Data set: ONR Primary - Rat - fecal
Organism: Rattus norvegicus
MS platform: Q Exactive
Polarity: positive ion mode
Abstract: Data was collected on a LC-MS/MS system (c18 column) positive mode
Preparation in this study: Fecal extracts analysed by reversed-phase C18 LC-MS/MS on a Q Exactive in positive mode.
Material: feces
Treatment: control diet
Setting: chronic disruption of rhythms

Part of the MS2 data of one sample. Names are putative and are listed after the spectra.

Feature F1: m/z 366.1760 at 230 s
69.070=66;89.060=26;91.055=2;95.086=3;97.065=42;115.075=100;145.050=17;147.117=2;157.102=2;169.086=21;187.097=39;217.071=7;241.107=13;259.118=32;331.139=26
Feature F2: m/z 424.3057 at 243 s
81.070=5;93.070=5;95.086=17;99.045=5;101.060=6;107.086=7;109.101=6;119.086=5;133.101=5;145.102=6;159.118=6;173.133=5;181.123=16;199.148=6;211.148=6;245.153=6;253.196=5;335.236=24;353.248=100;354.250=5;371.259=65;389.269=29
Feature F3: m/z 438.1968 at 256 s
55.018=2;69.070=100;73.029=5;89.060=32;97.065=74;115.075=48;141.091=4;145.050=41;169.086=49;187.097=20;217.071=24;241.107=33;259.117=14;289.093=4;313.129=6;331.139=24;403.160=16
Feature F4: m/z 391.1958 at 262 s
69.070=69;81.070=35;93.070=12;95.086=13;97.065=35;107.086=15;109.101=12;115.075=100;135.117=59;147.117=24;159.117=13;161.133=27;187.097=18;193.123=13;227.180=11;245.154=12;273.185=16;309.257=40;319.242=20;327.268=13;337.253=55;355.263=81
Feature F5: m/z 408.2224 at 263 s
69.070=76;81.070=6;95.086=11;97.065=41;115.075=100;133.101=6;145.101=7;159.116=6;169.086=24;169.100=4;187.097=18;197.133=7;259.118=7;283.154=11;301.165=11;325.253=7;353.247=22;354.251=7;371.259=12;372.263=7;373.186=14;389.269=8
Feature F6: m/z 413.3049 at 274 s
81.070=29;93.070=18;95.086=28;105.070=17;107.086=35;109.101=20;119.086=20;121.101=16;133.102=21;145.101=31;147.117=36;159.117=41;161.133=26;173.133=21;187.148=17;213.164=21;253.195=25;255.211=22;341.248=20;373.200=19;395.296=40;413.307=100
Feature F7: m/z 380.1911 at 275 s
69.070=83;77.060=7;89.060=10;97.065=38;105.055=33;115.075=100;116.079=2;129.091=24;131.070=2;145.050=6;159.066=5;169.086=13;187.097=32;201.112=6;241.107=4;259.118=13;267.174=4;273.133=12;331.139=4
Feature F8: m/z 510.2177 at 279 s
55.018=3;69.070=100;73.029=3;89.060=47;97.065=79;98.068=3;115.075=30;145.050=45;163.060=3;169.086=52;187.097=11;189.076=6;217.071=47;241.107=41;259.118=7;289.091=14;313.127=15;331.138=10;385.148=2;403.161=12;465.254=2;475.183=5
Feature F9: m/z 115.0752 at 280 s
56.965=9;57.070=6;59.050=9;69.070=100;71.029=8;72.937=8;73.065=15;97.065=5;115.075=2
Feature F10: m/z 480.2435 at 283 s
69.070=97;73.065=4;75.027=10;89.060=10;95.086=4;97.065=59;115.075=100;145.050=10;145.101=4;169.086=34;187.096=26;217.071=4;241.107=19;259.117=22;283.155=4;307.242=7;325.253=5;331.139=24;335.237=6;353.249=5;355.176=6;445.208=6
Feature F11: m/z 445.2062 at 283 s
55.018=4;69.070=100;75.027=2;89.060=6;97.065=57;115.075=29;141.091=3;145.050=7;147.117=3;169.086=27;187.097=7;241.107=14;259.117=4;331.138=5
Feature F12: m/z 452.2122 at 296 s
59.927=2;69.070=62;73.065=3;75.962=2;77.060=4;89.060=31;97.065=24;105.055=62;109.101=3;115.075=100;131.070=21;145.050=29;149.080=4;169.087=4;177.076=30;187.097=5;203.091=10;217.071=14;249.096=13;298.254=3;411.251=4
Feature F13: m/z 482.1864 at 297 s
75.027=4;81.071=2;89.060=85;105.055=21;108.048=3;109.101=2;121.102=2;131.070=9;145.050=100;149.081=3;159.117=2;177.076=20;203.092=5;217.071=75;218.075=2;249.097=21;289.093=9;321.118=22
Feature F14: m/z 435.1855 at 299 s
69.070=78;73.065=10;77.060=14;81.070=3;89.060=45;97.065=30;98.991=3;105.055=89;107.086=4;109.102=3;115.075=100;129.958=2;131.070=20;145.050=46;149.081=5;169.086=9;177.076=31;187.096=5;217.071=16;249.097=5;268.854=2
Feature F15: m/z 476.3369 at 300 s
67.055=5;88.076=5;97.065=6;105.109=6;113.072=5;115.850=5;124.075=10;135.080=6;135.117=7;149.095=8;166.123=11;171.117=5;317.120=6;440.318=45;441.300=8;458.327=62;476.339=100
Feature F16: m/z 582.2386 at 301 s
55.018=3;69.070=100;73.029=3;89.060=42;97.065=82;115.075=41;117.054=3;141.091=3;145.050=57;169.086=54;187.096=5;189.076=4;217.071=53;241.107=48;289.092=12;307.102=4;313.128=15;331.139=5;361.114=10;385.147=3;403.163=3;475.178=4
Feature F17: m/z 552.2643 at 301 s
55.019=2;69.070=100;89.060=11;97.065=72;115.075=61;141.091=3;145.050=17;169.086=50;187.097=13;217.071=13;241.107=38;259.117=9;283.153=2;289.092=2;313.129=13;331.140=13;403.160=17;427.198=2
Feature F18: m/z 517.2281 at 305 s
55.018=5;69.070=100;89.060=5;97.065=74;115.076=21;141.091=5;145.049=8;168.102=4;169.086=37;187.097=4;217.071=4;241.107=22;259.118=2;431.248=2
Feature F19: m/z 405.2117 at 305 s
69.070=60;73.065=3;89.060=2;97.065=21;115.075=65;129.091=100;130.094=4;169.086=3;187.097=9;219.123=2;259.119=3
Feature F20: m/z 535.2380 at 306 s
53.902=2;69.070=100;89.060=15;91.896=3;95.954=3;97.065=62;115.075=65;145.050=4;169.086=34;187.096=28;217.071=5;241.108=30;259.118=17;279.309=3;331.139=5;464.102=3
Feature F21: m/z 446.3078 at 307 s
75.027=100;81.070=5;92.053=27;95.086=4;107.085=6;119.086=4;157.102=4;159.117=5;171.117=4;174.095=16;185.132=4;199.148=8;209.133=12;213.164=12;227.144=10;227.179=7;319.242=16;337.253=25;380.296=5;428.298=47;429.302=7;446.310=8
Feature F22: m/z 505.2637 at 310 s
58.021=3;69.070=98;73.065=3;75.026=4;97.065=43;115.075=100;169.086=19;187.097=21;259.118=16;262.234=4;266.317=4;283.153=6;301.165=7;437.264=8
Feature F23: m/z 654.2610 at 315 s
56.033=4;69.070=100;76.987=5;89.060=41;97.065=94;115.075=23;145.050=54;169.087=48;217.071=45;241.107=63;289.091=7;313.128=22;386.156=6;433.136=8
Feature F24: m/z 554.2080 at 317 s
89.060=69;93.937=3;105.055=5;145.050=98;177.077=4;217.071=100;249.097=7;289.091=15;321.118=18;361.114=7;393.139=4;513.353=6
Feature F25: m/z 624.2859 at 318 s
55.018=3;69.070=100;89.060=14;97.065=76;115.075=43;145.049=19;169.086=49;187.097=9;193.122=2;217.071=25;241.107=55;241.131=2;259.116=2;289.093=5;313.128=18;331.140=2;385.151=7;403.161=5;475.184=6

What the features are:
F1 (366.1760): Likely formula C15H24O9 ([M+NH4]+, ion C15H28NO9+). Class: Carboxylic acids and derivatives.
F2 (424.3057): Ion formula C24H42NO5+; adduct and structure open. Class: Steroids and steroid derivatives.
F3 (438.1968): Likely formula C18H28O11 ([M+NH4]+, ion C18H32NO11+). Class: Carboxylic acids and derivatives.
F4 (391.1958): Ion formula C18H31O9+; adduct and structure open. Another ion of the same compound would help confirm this.
F5 (408.2224): Likely formula C18H30O9 ([M+NH4]+, ion C18H34NO9+).
F6 (413.3049): Level 3: related to the [M+H-H2O]+ ion of diosgenin, CC1CCC2(OC1)OC1CC3C4CC=C5CC(O)CCC5(C)C4CCC3(C)C1C2C, with +O (+15.9949 Da). Ion formula C27H41O3+. The scaffold is a hypothesis.
F7 (380.1911): Likely formula C16H26O9 ([M+NH4]+, ion C16H30NO9+). Class: Carboxylic acids and derivatives.
F8 (510.2177): Main product ions: 169.086 C9H13O3+, 97.065 C6H9O+, 69.070 C5H9+. Likely formula C21H32O13 ([M+NH4]+, ion C21H36NO13+). Class: Carboxylic acids and derivatives.
F9 (115.0752): Ion formula C6H11O2+; adduct and structure open. Class: Lactones. Possibly an in-source product of F8.
F10 (480.2435): Likely formula C21H34O11 ([M+NH4]+, ion C21H38NO11+). Class: Carboxylic acids and derivatives.
F11 (445.2062): Ion formula probably C21H33O10+.
F12 (452.2122): Assigned ions: 177.076 C7H13O5+, 145.050 C6H9O4+, 115.075 C6H11O2+, 105.055 C4H9O3+, 89.060 C4H9O2+, 69.070 C5H9+. Likely formula C19H30O11 ([M+NH4]+, ion C19H34NO11+). Class: Carboxylic acids and derivatives.
F13 (482.1864): Ion formula C19H32NO13+; adduct and structure open. Class: Carboxylic acids and derivatives.
F14 (435.1855): Ion formula probably C19H31O11+. Another ion of the same compound would help confirm this.
F15 (476.3369): Ion formula probably C28H46NO5+.
F16 (582.2386): Likely formula C24H36O15 ([M+NH4]+, ion C24H40NO15+). Class: Carboxylic acids and derivatives.
F17 (552.2643): Likely formula C24H38O13 ([M+NH4]+, ion C24H42NO13+). Class: Carboxylic acids and derivatives.
F18 (517.2281): Ion formula C24H37O12+; adduct and structure open.
F19 (405.2117): Likely formula C19H32O9 ([M+H]+, ion C19H33O9+).
F20 (535.2380): Ion formula C24H39O13+; adduct and structure open. Another ion of the same compound would help confirm this.
F21 (446.3078): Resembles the [M+H-2H2O]+ spectrum of Met-CA (CSCCC(NC(=O)CCC(C)C1CCC2C3C(O)CC4CC(O)CCC4(C)C3CC(O)C12C)C(=O)O, m/z 504.3142); the precursor differs by -C2H2O2. That gives C27H44NO2S+. The link is tentative.
F22 (505.2637): C24H41O11+ fits the precursor and fragments; [M+H]+ of C24H40O11. Structure not assigned.
F23 (654.2610): Likely formula C27H40O17 ([M+NH4]+, ion C27H44NO17+). Class: Carboxylic acids and derivatives.
F24 (554.2080): The ion is best explained as C22H36NO15+.
F25 (624.2859): Likely formula C27H42O15 ([M+NH4]+, ion C27H46NO15+). Class: Carboxylic acids and derivatives.
